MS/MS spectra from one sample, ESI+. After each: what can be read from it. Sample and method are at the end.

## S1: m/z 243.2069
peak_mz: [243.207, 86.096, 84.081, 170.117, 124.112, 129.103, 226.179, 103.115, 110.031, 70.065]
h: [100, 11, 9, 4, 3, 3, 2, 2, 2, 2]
assignment: ["C13H27N2O2+ (precursor)", "C5H12N+", "C5H10N+", "C9H16NO2+ (C4H11N lost)", "C8H14N+", "C6H13N2O+", "C13H24NO2+ (NH3 lost)", null, null, "C4H8N+"]
Annotation: The ion is C13H27N2O2+. RT = 184 s.
Candidates for C13H26N2O2 [M+H]+, with the chance of each: NCCCCCNC(=O)CCCCCCC=O (in silico): 0.14; CCCCCC(=O)CC(=O)NCCCCCN (in silico): 0.03; something else: 0.83

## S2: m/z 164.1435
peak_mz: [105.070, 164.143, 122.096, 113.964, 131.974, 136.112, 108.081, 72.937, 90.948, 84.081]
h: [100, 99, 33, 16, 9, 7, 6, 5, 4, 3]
assignment: ["C8H9+ (C3H9N lost)", "C11H18N+ (precursor)", "C8H12N+ (C3H6 lost)", null, null, "C9H14N+ (C2H4 lost)", "C7H10N+ (C4H8 lost)", null, null, null]
Annotation: Likely formula C11H17N ([M+H]+, ion C11H18N+). RT = 185 s.
Candidates for C11H17N [M+H]+, with the chance of each: N-(2-phenylethyl)propan-2-amine, CC(C)NCCc1ccccc1: 0.20; something else: 0.80

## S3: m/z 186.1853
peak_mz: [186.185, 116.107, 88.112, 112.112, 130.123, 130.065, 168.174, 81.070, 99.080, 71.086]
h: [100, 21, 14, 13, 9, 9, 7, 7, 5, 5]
assignment: ["C11H24NO+ (precursor)", "C6H14NO+ (C5H10 lost)", "C5H14N+ (C6H10O lost)", "C7H14N+ (C4H10O lost)", "C7H16NO+ (C4H8 lost)", null, "C11H22N+ (H2O lost)", "C6H9+", "C6H11O+ (C5H13N lost)", "C5H11+"]
Annotation: Likely formula C11H23NO ([M+H]+, ion C11H24NO+). RT = 185 s

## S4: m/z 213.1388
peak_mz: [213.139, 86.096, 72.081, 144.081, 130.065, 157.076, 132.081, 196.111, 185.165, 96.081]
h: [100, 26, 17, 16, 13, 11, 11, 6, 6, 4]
assignment: ["C14H17N2+ (precursor)", "C5H12N+", "C4H10N+", "C10H10N+ (C4H7N lost)", "C9H8N+ (C5H9N lost)", "C10H9N2+ (C4H8 lost)", "C9H10N+ (C5H7N lost)", "C14H14N+ (NH3 lost)", null, "C6H10N+"]
Annotation: The ion is C14H17N2+. RT = 186 s

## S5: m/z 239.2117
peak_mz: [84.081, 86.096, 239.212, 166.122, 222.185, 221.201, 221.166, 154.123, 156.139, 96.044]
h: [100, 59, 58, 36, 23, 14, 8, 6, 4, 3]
assignment: ["C5H10N+", "C5H12N+", "C14H27N2O+ (precursor)", "C10H16NO+ (C4H11N lost)", "C14H24NO+ (NH3 lost)", "C14H25N2+ (H2O lost)", null, "C9H16NO+ (C5H11N lost)", null, null]
Annotation: The ion is C14H27N2O+. RT = 187 s

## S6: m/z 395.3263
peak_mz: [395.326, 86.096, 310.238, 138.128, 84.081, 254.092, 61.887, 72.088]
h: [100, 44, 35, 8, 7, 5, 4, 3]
assignment: ["C23H43N2O3+ (precursor)", "C5H12N+", "C18H32NO3+ (C5H11N lost)", "C9H16N+", "C5H10N+", null, null, null]
Annotation: The ion is C23H43N2O3+. RT = 189 s

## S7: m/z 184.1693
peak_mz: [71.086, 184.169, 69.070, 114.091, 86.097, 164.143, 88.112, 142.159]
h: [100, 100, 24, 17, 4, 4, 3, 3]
assignment: ["C5H11+", "C11H22NO+ (precursor)", "C5H9+", "C6H12NO+ (C5H10 lost)", "C5H12N+ (C6H10O lost)", null, null, null]
Annotation: The ion is C11H22NO+. RT = 190 s.
Candidates for C11H21NO [M+H]+, with the chance of each: C=CCCCC(=O)NCCCCC (in silico): 0.07; C=CCCCC(=O)NCC(C)CC (in silico): 0.05; something else: 0.88

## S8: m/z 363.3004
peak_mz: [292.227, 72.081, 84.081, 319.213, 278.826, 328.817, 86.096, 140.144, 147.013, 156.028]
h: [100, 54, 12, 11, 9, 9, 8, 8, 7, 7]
assignment: ["C18H30NO2+ (C4H9N lost)", "C4H10N+", "C5H10N+", null, null, null, "C5H12N+", "C9H18N+", null, null]
Annotation: The ion is C22H39N2O2+. RT = 190 s

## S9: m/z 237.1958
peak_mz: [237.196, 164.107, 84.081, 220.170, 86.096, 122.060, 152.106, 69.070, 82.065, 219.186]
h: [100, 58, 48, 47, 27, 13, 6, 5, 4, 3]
assignment: ["C14H25N2O+ (precursor)", "C10H14NO+ (C4H11N lost)", "C5H10N+", "C14H22NO+ (NH3 lost)", "C5H12N+", "C7H8NO+", "C9H14NO+ (C5H11N lost)", "C5H9+", "C5H8N+", "C14H23N2+ (H2O lost)"]
Annotation: Likely formula C14H24N2O ([M+H]+, ion C14H25N2O+). RT = 190 s

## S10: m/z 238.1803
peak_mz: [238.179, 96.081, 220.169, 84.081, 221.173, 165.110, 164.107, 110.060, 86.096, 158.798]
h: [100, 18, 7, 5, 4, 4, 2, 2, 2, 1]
assignment: ["C14H24NO2+ (precursor)", "C6H10N+", "C14H22NO+ (H2O lost)", "C5H10N+", null, null, "C10H14NO+ (C4H10O lost)", "C6H8NO+", "C5H12N+", null]
Annotation: The ion is C14H24NO2+. RT = 190 s

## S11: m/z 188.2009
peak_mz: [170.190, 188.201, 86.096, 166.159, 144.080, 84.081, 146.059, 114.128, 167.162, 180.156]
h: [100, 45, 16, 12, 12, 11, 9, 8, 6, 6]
assignment: ["C11H24N+ (H2O lost)", "C11H26NO+ (precursor)", "C5H12N+", null, null, "C5H10N+", null, "C7H16N+ (C4H10O lost)", null, null]
Annotation: Likely formula C11H25NO ([M+H]+, ion C11H26NO+). RT = 196 s

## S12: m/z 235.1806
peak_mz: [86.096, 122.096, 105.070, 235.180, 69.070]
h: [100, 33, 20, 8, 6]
assignment: ["C5H12N+", "C8H12N+", "C8H9+", "C14H23N2O+ (precursor)", "C5H9+"]
Annotation: Likely formula C14H22N2O ([M+H]+, ion C14H23N2O+). Class: Carboxylic acids and derivatives. RT = 197 s

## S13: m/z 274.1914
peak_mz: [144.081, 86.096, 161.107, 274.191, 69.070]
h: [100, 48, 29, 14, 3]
assignment: ["C10H10N+", "C5H12N+", "C10H13N2+", "C16H24N3O+ (precursor)", null]
Annotation: Likely formula C16H23N3O ([M+H]+, ion C16H24N3O+). Class: Carboxylic acids and derivatives. RT = 202 s.
Candidates for C16H23N3O [M+H]+, with the chance of each: 2-amino-N-[2-(1H-indol-3-yl)ethyl]-3-methylpentanamide, CCC(C)C(N)C(=O)NCCc1c[nH]c2ccccc12: 0.14; N-[2-(1H-indol-3-yl)ethyl]-2-(2-methylpropylamino)acetamide, CC(C)CNCC(=O)NCCc1c[nH]c2ccccc12: 0.07; 2-amino-N-[2-(1H-indol-3-yl)ethyl]-4-methylpentanamide, CC(C)CC(N)C(=O)NCCc1c[nH]c2ccccc12 (in silico): 0.06; 2-amino-N-[2-(1H-indol-3-yl)ethyl]hexanamide, CCCCC(N)C(=O)NCCc1c[nH]c2ccccc12: 0.06; 2-amino-N-[2-(1H-indol-3-yl)ethyl]-3,3-dimethylbutanamide, CC(C)(C)C(N)C(=O)NCCc1c[nH]c2ccccc12: 0.04; something else: 0.63

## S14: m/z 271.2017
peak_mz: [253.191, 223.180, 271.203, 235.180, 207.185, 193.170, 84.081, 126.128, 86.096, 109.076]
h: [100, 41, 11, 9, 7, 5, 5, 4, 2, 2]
assignment: ["C14H25N2O2+ (H2O lost)", "C13H23N2O+ (CH4O2 lost)", "C14H27N2O3+ (precursor)", "C14H23N2O+ (2 H2O lost)", "C13H23N2+ (CH2O2 + H2O lost)", "C12H21N2+ (C2H6O3 lost)", "C5H10N+", null, null, null]
Annotation: Likely formula C14H26N2O3 ([M+H]+, ion C14H27N2O3+). RT = 203 s

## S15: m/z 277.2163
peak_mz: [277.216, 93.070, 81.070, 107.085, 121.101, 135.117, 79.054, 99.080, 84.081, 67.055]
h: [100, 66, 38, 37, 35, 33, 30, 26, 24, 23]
assignment: ["C18H29O2+ (precursor)", "C7H9+", "C6H9+", "C8H11+", "C9H13+", "C10H15+", "C6H7+", "C6H11O+", null, "C5H7+"]
Annotation: [M+H]+ of FA 18:4, C18H28O2; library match, given at the level the spectrum supports. Double-bond position and branching are not determined. Class: fatty acid. RT = 204 s

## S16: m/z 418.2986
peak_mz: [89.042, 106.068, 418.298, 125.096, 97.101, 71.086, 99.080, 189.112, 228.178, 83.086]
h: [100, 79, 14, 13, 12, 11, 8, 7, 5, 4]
assignment: ["C4H9S+", "C4H12NS+", "C22H44NO4S+ (precursor)", "C8H13O+", "C7H13+", "C5H11+", "C6H11O+", "C9H17O4+", "C13H26NS+", "C6H11+"]
Annotation: Likely formula C22H43NO4S ([M+H]+, ion C22H44NO4S+). RT = 205 s

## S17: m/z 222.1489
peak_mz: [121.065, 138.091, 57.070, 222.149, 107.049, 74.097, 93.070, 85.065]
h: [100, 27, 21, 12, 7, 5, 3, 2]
assignment: ["C8H9O+", "C8H12NO+ (C5H8O lost)", "C4H9+", "C13H20NO2+ (precursor)", null, null, "C7H9+", "C5H9O+"]
Annotation: Putatively C5:0 Tyramine (C13H19NO2, [M+H]+): CCCCC(=O)NCCc1ccc(O)cc1. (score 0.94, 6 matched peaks). RT = 206 s

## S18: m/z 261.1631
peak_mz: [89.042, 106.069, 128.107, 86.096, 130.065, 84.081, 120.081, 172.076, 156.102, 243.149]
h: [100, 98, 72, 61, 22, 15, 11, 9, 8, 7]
assignment: ["C4H9S+", "C4H12NS+", "C7H14NO+", "C5H12N+", "C9H8N+", "C5H10N+", "C8H10N+", null, "C8H14NO2+", null]
Annotation: Likely formula C12H24N2O2S ([M+H]+, ion C12H25N2O2S+). Class: Carboxylic acids and derivatives. RT = 206 s.
Candidates for C12H24N2O2S [M+H]+, with the chance of each: CSCCCNC(=O)C(CC(C)C)NC(C)=O (in silico): 0.10; CCC(C)C(NC(C)=O)C(=O)NCCCSC (in silico): 0.10; something else: 0.80

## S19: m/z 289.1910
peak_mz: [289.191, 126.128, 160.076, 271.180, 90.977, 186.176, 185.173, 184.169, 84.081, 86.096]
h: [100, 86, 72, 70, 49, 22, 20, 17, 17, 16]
assignment: ["C17H25N2O2+ (precursor)", "C8H16N+", "C10H10NO+", "C17H23N2O+ (H2O lost)", null, null, null, "C11H22NO+", "C5H10N+", "C5H12N+"]
Annotation: Likely formula C17H24N2O2 ([M+H]+, ion C17H25N2O2+). RT = 206 s

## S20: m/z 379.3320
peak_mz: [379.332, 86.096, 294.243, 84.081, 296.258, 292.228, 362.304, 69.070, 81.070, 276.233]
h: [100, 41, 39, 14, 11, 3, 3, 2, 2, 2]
assignment: ["C23H43N2O2+ (precursor)", "C5H12N+", "C18H32NO2+ (C5H11N lost)", "C5H10N+", "C18H34NO2+ (C5H9N lost)", "C18H30NO2+ (C5H13N lost)", null, "C5H9+", "C6H9+", null]
Annotation: The ion is C23H43N2O2+. RT = 207 s

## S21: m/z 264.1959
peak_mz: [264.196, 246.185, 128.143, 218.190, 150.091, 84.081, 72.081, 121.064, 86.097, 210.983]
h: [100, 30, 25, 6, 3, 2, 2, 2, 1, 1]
assignment: ["C16H26NO2+ (precursor)", "C16H24NO+ (H2O lost)", "C8H18N+", "C15H24N+ (CH2O2 lost)", "C9H12NO+", "C5H10N+", "C4H10N+", "C8H9O+", "C5H12N+", null]
Annotation: Likely formula C16H25NO2 ([M+H]+, ion C16H26NO2+). RT = 209 s

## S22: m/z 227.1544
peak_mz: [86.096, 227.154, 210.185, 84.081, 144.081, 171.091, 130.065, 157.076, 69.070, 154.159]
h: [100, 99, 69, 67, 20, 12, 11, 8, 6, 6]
assignment: ["C5H12N+", "C15H19N2+ (precursor)", null, "C5H10N+", "C10H10N+ (C5H9N lost)", "C11H11N2+ (C4H8 lost)", "C9H8N+ (C6H11N lost)", "C10H9N2+ (C5H10 lost)", "C5H9+", null]
Annotation: The ion is C15H19N2+. RT = 210 s

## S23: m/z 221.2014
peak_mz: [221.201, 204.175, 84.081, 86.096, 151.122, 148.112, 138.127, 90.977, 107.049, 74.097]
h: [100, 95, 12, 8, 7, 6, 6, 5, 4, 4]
assignment: ["C14H25N2+ (precursor)", "C14H22N+ (NH3 lost)", "C5H10N+", "C5H12N+", "C9H15N2+ (C5H10 lost)", "C10H14N+ (C4H11N lost)", "C9H16N+ (C5H9N lost)", null, null, "C4H12N+"]
Annotation: Likely formula C14H24N2 ([M+H]+, ion C14H25N2+). RT = 210 s

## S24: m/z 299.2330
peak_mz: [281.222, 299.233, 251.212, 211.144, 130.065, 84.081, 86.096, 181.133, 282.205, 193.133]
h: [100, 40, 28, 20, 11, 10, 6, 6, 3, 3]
assignment: ["C16H29N2O2+ (H2O lost)", "C16H31N2O3+ (precursor)", "C15H27N2O+ (CH4O2 lost)", "C11H19N2O2+ (C5H12O lost)", "C9H8N+", "C5H10N+", "C5H12N+", "C10H17N2O+", null, null]
Annotation: Tentative composition C16H31N2O3+. RT = 211 s

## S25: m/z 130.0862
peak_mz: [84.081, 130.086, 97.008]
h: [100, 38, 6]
assignment: ["C5H10N+ (CH2O2 lost)", "C6H12NO2+ (precursor)", null]
Annotation: The ion is C6H12NO2+. Class: Carboxylic acids and derivatives. RT = 212 s

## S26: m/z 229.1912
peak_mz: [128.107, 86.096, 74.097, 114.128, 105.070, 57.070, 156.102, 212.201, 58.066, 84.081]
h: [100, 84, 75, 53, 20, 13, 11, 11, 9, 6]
assignment: ["C7H14NO+", "C5H12N+", "C4H12N+", "C7H16N+", "C8H9+", "C4H9+", "C8H14NO2+ (C4H11N lost)", null, "C3H8N+", "C5H10N+"]
Annotation: The ion is C12H25N2O2+. Class: Carboxylic acids and derivatives. RT = 213 s

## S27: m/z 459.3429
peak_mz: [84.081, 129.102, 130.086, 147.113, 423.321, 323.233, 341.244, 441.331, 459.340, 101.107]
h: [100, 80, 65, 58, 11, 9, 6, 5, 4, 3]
assignment: ["C5H10N+", "C6H13N2O+", "C6H12NO2+", "C6H15N2O2+", "C24H43N2O4+ (2 H2O lost)", null, "C18H33N2O4+", "C24H45N2O5+ (H2O lost)", "C24H47N2O6+ (precursor)", null]
Annotation: Likely formula C24H46N2O6 ([M+H]+, ion C24H47N2O6+). Class: Carboxylic acids and derivatives. RT = 213 s

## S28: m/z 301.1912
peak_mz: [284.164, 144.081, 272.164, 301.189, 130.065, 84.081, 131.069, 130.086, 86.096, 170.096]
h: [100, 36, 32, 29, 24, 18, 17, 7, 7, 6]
assignment: ["C18H22NO2+ (NH3 lost)", "C10H10N+", "C17H22NO2+ (CH3N lost)", "C18H25N2O2+ (precursor)", "C9H8N+", "C5H10N+", null, "C6H12NO2+", "C5H12N+", "C12H12N+"]
Annotation: The ion is C18H25N2O2+. RT = 213 s

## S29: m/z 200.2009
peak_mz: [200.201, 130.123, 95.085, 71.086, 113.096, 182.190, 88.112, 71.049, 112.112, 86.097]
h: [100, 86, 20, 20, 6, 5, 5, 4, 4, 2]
assignment: ["C12H26NO+ (precursor)", "C7H16NO+ (C5H10 lost)", "C7H11+", "C5H11+", "C7H13O+ (C5H13N lost)", "C12H24N+ (H2O lost)", "C5H14N+", "C4H7O+", "C7H14N+ (C5H12O lost)", null]
Annotation: Likely formula C12H25NO ([M+H]+, ion C12H26NO+). RT = 214 s

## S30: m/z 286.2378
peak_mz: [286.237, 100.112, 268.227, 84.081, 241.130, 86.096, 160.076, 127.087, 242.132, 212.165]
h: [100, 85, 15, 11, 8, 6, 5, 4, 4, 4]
assignment: ["C16H32NO3+ (precursor)", "C6H14N+", "C16H30NO2+ (H2O lost)", "C5H10N+", null, "C5H12N+", null, null, null, "C12H22NO2+ (C4H10O lost)"]
Annotation: The ion is C16H32NO3+. RT = 215 s

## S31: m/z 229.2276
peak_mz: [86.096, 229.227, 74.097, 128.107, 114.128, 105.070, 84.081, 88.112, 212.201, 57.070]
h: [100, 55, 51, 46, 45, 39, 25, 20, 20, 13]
assignment: ["C5H12N+", "C13H29N2O+ (precursor)", "C4H12N+", "C7H14NO+", "C7H16N+", "C8H9+", "C5H10N+", "C5H14N+", "C13H26NO+ (NH3 lost)", "C4H9+"]
Annotation: Likely formula C13H28N2O ([M+H]+, ion C13H29N2O+). RT = 215 s.
Candidates for C13H28N2O [M+H]+, with the chance of each: N-(5-aminopentyl)octanamide, CCCCCCCC(=O)NCCCCCN (in silico): 0.13; N-(4-aminobutyl)nonanamide, CCCCCCCCC(=O)NCCCCN (in silico): 0.04; something else: 0.83

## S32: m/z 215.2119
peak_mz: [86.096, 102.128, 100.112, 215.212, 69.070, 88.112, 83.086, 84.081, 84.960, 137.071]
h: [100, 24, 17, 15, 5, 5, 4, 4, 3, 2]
assignment: ["C5H12N+", "C6H16N+", "C6H14N+", "C12H27N2O+ (precursor)", "C5H9+", "C5H14N+", "C6H11+", null, null, null]
Annotation: Likely formula C12H26N2O ([M+H]+, ion C12H27N2O+). Class: Carboxylic acids and derivatives. RT = 218 s.
Candidates for C12H26N2O [M+H]+, with the chance of each: 2-amino-N-hexyl-3-methylpentanamide, CCCCCCNC(=O)C(N)C(C)CC: 0.33; 2-amino-N-hexyl-4-methylpentanamide, CCCCCCNC(=O)C(N)CC(C)C: 0.06; 2-amino-N-hexylhexanamide, CCCCCCNC(=O)C(N)CCCC: 0.05; something else: 0.56

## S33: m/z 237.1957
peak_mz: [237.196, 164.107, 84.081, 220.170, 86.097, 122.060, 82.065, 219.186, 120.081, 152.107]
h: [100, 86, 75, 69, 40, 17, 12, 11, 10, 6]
assignment: ["C14H25N2O+ (precursor)", "C10H14NO+ (C4H11N lost)", "C5H10N+", "C14H22NO+ (NH3 lost)", "C5H12N+", "C7H8NO+", "C5H8N+", "C14H23N2+ (H2O lost)", "C8H10N+", "C9H14NO+ (C5H11N lost)"]
Annotation: The ion is C14H25N2O+. RT = 218 s

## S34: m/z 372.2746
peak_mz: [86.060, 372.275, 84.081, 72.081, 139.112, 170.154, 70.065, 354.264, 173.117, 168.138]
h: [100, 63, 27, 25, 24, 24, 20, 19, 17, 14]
assignment: ["C4H8NO+", "C20H38NO5+ (precursor)", "C5H10N+", "C4H10N+", "C9H15O+", "C10H20NO+", "C4H8N+", "C20H36NO4+ (H2O lost)", "C9H17O3+", "C10H18NO+"]
Annotation: Tentative composition C20H38NO5+. RT = 219 s.
Candidates for C20H37NO5 [M+H]+, with the chance of each: O=C(O)CCCCCCCCCCCCCCC(=O)NCCCC(=O)O (in silico): 0.11; O=C(O)CCCNC(=O)CCCCCCCCC(=O)CCCCCCO (in silico): 0.06; something else: 0.83

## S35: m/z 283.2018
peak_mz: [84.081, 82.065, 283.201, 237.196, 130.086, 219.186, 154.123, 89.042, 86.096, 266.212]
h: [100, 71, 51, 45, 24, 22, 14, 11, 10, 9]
assignment: ["C5H10N+", "C5H8N+", "C15H27N2O3+ (precursor)", "C14H25N2O+ (CH2O2 lost)", "C6H12NO2+", "C14H23N2+ (CH2O2 + H2O lost)", "C9H16NO+", null, "C5H12N+", null]
Annotation: The ion is C15H27N2O3+. Class: Carboxylic acids and derivatives. RT = 220 s

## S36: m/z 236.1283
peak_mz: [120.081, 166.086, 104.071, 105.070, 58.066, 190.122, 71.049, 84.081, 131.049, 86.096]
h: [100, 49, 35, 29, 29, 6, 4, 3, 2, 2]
assignment: ["C8H10N+", "C9H12NO2+ (C4H6O lost)", "C4H10NO2+", "C8H9+", null, "C12H16NO+ (CH2O2 lost)", null, null, null, "C5H12N+"]
Annotation: Tentative: Phe-C4:0 (C13H17NO3, [M+H]+), CCCC(=O)NC(Cc1ccccc1)C(=O)O, or a close isomer. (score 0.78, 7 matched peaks). RT = 221 s

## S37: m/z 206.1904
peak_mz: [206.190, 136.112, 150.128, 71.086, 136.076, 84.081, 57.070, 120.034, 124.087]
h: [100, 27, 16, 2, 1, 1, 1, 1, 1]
assignment: ["C14H24N+ (precursor)", "C9H14N+ (C5H10 lost)", "C10H16N+ (C4H8 lost)", "C5H11+", null, null, null, null, null]
Annotation: The ion is C14H24N+. RT = 221 s

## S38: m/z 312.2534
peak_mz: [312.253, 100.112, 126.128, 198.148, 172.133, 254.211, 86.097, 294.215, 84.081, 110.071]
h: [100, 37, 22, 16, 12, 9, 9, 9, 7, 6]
assignment: ["C18H34NO3+ (precursor)", "C6H14N+", "C8H16N+", "C11H20NO2+", "C9H18NO2+", "C15H28NO2+ (C3H6O lost)", "C5H12N+", null, "C5H10N+", null]
Annotation: The ion is C18H34NO3+. RT = 223 s

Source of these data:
Source given for the study: environmental samples
Instrument: Q Exactive
Preparation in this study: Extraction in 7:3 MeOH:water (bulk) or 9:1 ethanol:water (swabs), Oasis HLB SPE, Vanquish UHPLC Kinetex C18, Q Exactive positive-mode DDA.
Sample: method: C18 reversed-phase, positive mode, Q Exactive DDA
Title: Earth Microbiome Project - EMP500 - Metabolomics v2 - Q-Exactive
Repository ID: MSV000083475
